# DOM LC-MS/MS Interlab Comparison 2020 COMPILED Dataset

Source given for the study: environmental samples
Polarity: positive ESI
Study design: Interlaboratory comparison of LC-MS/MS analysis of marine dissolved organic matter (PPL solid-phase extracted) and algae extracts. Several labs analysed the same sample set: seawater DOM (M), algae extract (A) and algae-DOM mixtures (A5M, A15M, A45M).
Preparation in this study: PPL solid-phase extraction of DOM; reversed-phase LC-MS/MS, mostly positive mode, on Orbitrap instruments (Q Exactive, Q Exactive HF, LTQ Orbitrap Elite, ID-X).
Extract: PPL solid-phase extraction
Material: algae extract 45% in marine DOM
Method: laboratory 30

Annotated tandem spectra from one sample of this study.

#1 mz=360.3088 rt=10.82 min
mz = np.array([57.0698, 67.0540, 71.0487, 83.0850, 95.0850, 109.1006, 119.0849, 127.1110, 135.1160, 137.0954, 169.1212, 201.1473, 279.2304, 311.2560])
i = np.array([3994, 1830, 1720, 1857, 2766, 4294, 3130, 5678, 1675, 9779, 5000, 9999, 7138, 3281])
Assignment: C20H42NO4+; most likely C20H38O4 as [M+NH4]+. No structure assigned.
Peaks: 311.2560 C19H35O3+ loss of CH7NO; 279.2304 C18H31O2+ loss of C2H11NO2; 201.1473 C11H21O3+; 169.1212 C10H17O2+; 137.0954 C9H13O+; 135.1160 C10H15+; 127.1110 C8H15O+; 119.0849 C9H11+; 109.1006 C8H13+; 95.0850 C7H11+; 83.0850 C6H11+; 71.0487 C4H7O+; 67.0540 C5H7+; 57.0698 C4H9+

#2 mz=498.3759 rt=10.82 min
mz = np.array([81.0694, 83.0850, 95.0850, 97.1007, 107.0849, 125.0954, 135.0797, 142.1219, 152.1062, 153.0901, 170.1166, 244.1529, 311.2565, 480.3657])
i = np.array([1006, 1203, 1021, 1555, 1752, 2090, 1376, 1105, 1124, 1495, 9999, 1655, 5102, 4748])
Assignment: C28H52NO6+; most likely C28H51NO6 as [M+H]+. No structure assigned. Likely class: Glycerolipids.
Structure candidates for C28H51NO6 [M+H]+, most likely first: 0.09 CCCCCCC=CCCCCCCCC(=O)OC(CO)COC(=O)CCCCCCCC(N)=O (in silico); 0.04 CCCCCCC=CCCCCCCCC(=O)OCC(O)COC(=O)CCCCCCCC(N)=O (in silico); 0.87 none of these
Peaks: 480.3657 C28H50NO5+ loss of H2O; 311.2565 C19H35O3+; 244.1529 C12H22NO4+; 170.1166 C9H16NO2+; 153.0901 C9H13O2+; 152.1062 C9H14NO+; 142.1219 C8H16NO+; 135.0797 C9H11O+; 125.0954 C8H13O+; 107.0849 C8H11+; 97.1007 C7H13+; 95.0850 C7H11+; 83.0850 C6H11+; 81.0694 C6H9+

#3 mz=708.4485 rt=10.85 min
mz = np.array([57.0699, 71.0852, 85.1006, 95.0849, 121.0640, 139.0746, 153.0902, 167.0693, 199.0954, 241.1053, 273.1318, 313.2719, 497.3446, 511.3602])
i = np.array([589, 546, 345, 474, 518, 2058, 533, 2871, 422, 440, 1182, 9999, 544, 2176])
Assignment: C35H66NO13+; most likely C35H62O13 as [M+NH4]+. No structure assigned.
Peaks: 511.3602 C29H51O7+; 497.3446 C28H49O7+; 313.2719 C19H37O3+; 273.1318 C13H21O6+; 241.1053 C12H17O5+; 199.0954 C10H15O4+; 167.0693 C9H11O3+; 153.0902 C9H13O2+; 139.0746 C8H11O2+; 121.0640 C8H9O+; 95.0849 C7H11+; 71.0852 C5H11+; 57.0699 C4H9+

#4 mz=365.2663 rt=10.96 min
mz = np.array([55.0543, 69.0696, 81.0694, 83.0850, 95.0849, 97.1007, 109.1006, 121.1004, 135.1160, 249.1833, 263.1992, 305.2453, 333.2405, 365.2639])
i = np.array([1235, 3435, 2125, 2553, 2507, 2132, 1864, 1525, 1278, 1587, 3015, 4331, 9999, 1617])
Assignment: Composition C22H37O4+; not identified further.
Peaks: 365.2639 C22H37O4+ (precursor); 333.2405 C21H33O3+ loss of CH4O; 305.2453 C20H33O2+ loss of C2H4O2; 263.1992 C17H27O2+; 249.1833 C16H25O2+; 135.1160 C10H15+; 109.1006 C8H13+; 97.1007 C7H13+; 95.0849 C7H11+; 83.0850 C6H11+; 81.0694 C6H9+; 69.0696 C5H9+; 55.0543 C4H7+

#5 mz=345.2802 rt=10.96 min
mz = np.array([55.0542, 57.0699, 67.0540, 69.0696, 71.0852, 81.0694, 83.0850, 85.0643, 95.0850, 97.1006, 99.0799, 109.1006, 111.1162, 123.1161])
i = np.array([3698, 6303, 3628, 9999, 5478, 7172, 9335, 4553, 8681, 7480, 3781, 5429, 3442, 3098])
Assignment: C20H41O2S+ fits the precursor and fragments; [M+H]+ of C20H40O2S. Structure not assigned.
Peaks: 123.1161 C9H15+; 111.1162 C8H15+; 109.1006 C8H13+; 99.0799 C6H11O+; 97.1006 C7H13+; 95.0850 C7H11+; 85.0643 C5H9O+; 83.0850 C6H11+; 81.0694 C6H9+; 71.0852 C5H11+; 69.0696 C5H9+; 67.0540 C5H7+; 57.0699 C4H9+; 55.0542 C4H7+

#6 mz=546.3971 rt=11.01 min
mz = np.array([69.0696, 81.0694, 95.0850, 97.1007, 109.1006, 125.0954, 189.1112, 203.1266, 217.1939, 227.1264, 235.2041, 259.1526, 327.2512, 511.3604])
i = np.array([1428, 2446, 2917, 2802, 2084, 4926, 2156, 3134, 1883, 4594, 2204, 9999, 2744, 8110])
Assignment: C29H56NO8+; most likely C29H52O8 as [M+NH4]+. No structure assigned.
Peaks: 511.3604 C29H51O7+ loss of H2O + NH3; 327.2512 C19H35O4+; 259.1526 C13H23O5+; 235.2041 C16H27O+; 227.1264 C12H19O4+; 217.1939 C16H25+; 203.1266 C10H19O4+; 189.1112 C9H17O4+; 125.0954 C8H13O+; 109.1006 C8H13+; 97.1007 C7H13+; 95.0850 C7H11+; 81.0694 C6H9+; 69.0696 C5H9+

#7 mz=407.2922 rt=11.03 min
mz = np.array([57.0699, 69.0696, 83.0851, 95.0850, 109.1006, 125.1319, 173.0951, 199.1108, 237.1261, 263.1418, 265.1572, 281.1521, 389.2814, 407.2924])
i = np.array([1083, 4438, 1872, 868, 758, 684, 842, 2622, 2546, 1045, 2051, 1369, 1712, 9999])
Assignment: Composition C28H39O2+; not identified further.
Peaks: 407.2924 C28H39O2+ (precursor); 389.2814 C28H37O+ loss of H2O; 281.1521 C19H21O2+; 265.1572 C19H21O+; 263.1418 C19H19O+; 237.1261 C17H17O+; 199.1108 C14H15O+; 173.0951 C12H13O+; 125.1319 C9H17+; 109.1006 C8H13+; 95.0850 C7H11+; 83.0851 C6H11+; 69.0696 C5H9+; 57.0699 C4H9+

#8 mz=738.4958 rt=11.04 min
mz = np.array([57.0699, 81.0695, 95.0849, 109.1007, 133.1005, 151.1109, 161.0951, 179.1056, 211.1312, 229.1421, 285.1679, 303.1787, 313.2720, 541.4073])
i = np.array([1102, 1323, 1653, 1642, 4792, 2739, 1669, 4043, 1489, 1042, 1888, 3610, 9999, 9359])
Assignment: C37H72NO13+; most likely C37H68O13 as [M+NH4]+. No structure assigned.
Peaks: 541.4073 C31H57O7+; 313.2720 C19H37O3+; 303.1787 C15H27O6+; 285.1679 C15H25O5+; 229.1421 C12H21O4+; 211.1312 C12H19O3+; 179.1056 C11H15O2+; 161.0951 C11H13O+; 151.1109 C10H15O+; 133.1005 C10H13+; 109.1007 C8H13+; 95.0849 C7H11+; 81.0695 C6H9+; 57.0699 C4H9+
